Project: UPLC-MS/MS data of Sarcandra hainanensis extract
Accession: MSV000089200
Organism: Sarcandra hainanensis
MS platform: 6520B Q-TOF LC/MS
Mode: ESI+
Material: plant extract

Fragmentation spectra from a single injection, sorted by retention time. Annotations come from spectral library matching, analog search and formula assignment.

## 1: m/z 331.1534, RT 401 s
very strong (>60%): 151.075 [C9H11O2+], 137.059 [C8H9O2+]
strong (25-60%): 227.106 [C15H15O2+], 163.073 [C10H11O2+], 255.100 [C16H15O3+], 189.089 [C12H13O2+], 253.115, 195.080 [C14H11O+]
medium (5-25%): 285.110 [C17H17O4+], 149.058 [C9H9O2+], 119.049 [C8H7O+], 223.075, 161.057 [C10H9O2+], 157.063 [C11H9O+], 152.077, 221.089, 287.126 [C17H19O4+], 91.056, 225.088 [C15H13O2+], 121.062, 167.084 [C13H11+], 192.100, 165.084, 129.069, 161.092, 256.101, 193.092, 190.090
Identity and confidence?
Likely formula C19H22O5 ([M+H]+, ion C19H23O5+). Confidence 0.93.

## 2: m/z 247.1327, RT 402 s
very strong (>60%): 189.089 [C12H13O2+], 161.095 [C11H13O+], 203.104 [C13H15O2+], 229.120 [C15H17O2+], 105.069 [C8H9+], 119.082, 107.085 [C8H11+], 145.100, 121.099
strong (25-60%): 173.130 [C13H17+], 157.099, 173.092, 143.085 [C11H11+], 159.112, 131.084, 179.104, 95.083, 147.079 [C10H11O+], 179.069 [C10H11O3+], 161.056, 201.121, 91.054 [C7H7+], 231.130, 159.082, 93.070 [C7H9+], 81.071 [C6H9+], 221.116 [C13H17O3+], 163.071
Annotation?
Composition C15H19O3+; not identified further. Confidence 0.99.

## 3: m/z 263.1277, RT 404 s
very strong (>60%): 91.054 [C7H7+]
strong (25-60%): 105.070 [C8H9+], 128.060, 79.054 [C6H7+], 143.084 [C11H11+], 55.055 [C4H7+], 67.054 [C5H7+], 117.068 [C9H9+], 129.068, 131.085, 142.076, 141.070 [C11H9+], 153.068 [C12H9+], 119.085 [C9H11+]
medium (5-25%): 145.100, 107.085 [C8H11+], 77.040, 116.060, 121.063 [C8H9O+], 55.018 [C3H3O+], 115.054 [C9H7+], 130.075, 93.070 [C7H9+], 157.099, 155.086 [C12H11+], 95.084 [C7H11+], 103.054 [C8H7+], 156.094
Best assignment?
Likely formula C15H18O4 ([M+H]+, ion C15H19O4+). Class: Prenol lipids. Confidence 0.95.

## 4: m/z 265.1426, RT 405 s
very strong (>60%): 229.122 [C15H17O2+], 201.126 [C14H17O+]
strong (25-60%): 173.130, 247.133 [C15H19O3+], 119.084 [C9H11+], 159.115 [C12H15+], 145.100, 183.114, 143.083, 121.101
medium (5-25%): 133.099, 189.090 [C12H13O2+], 131.084, 173.095 [C12H13O+], 105.070 [C8H9+], 95.083, 157.099, 265.142 [C15H21O4+ precursor], 219.135 [C14H19O2+], 107.084 [C8H11+], 159.077, 147.083, 187.109 [C13H15O+], 91.052, 81.070 [C6H9+], 211.114, 191.104, 161.097
What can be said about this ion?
Composition C15H21O4+; not identified further. Class: Prenol lipids. Confidence 1.00.

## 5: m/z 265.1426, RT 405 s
very strong (>60%): 91.055 [C7H7+], 105.071 [C8H9+]
strong (25-60%): 79.054 [C6H7+], 129.067, 119.084 [C9H11+], 131.085, 117.071 [C9H9+], 128.061, 143.084 [C11H11+], 77.039 [C6H5+], 55.056, 93.070 [C7H9+], 145.100, 67.056, 142.077, 81.070 [C6H9+], 107.086 [C8H11+], 103.051
medium (5-25%): 95.086 [C7H11+], 115.054 [C9H7+], 168.091, 71.050 [C4H7O+], 130.075, 141.070 [C11H9+], 55.018 [C3H3O+], 116.061, 155.081, 133.100
What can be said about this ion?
Likely formula C15H20O4 ([M+H]+, ion C15H21O4+). Class: Prenol lipids. Confidence 0.97.
Chance of each structure for C15H20O4 [M+H]+: C=C1C(=O)OCC1CC=C(C)CC1CC(C)C(=O)O1, p=28%; none of these, p=72%

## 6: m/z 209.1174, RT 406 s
very strong (>60%): 79.054 [C6H7+], 55.055 [C4H7+], 67.054 [C5H7+], 91.054 [C7H7+], 93.069 [C7H9+], 77.039 [C6H5+]
strong (25-60%): 95.085 [C7H11+], 81.069 [C6H9+], 55.018 [C3H3O+], 105.070 [C8H9+]
medium (5-25%): 69.069 [C5H9+], 107.085 [C8H11+], 53.040 [C4H5+], 115.053 [C9H7+], 117.068, 83.048 [C5H7O+], 119.086 [C9H11+], 107.048 [C7H7O+], 65.041, 103.055 [C8H7+], 94.072, 81.033 [C5H5O+], 129.067, 95.048 [C6H7O+], 80.058, 71.050 [C4H7O+], 116.059, 78.043
Identity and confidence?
Composition C12H17O3+; not identified further. Confidence 0.98.

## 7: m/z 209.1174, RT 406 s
very strong (>60%): 77.039 [C6H5+], 55.054 [C4H7+], 91.054 [C7H7+]
strong (25-60%): 79.054 [C6H7+], 67.054 [C5H7+], 55.018 [C3H3O+]
medium (5-25%): 53.039 [C4H5+], 65.039 [C5H5+], 93.070 [C7H9+], 81.069 [C6H9+], 105.069 [C8H9+], 95.084 [C7H11+], 78.043, 115.052 [C9H7+], 107.048 [C7H7O+], 117.066, 103.053 [C8H7+], 91.094, 92.058, 80.058, 73.028 [C3H5O2+]
weak (<5%): 57.034 [C3H5O+], 129.067, 130.074, 128.059, 51.024 [C4H3+], 69.069 [C5H9+], 69.031
What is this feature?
Composition C12H17O3+; not identified further. Confidence 0.98.

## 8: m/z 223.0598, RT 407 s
very strong (>60%): 78.046, 77.039 [C6H5+]
strong (25-60%): 105.034 [C7H5O+], 134.036, 133.027 [C8H5O2+], 106.040, 162.030
medium (5-25%): 79.053 [C6H7+], 107.049 [C7H7O+], 67.053, 123.043 [C7H7O2+], 89.039 [C7H5+], 76.031, 91.055, 81.033 [C5H5O+], 179.031 [C9H7O4+], 66.045, 161.023 [C9H5O3+], 165.015, 132.019, 88.031, 55.055, 135.042, 65.039, 150.031, 207.030, 116.025, 178.027
Identity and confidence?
Putatively Isofraxidin (C11H10O5, [M+H]+): COc1cc2ccc(=O)oc2c(OC)c1O The spectrum does not separate it from Fraxidin (COc1cc2ccc(=O)oc2c(O)c1OC). Compound class: Phenylpropanoids and polyketides / Coumarins and derivatives.
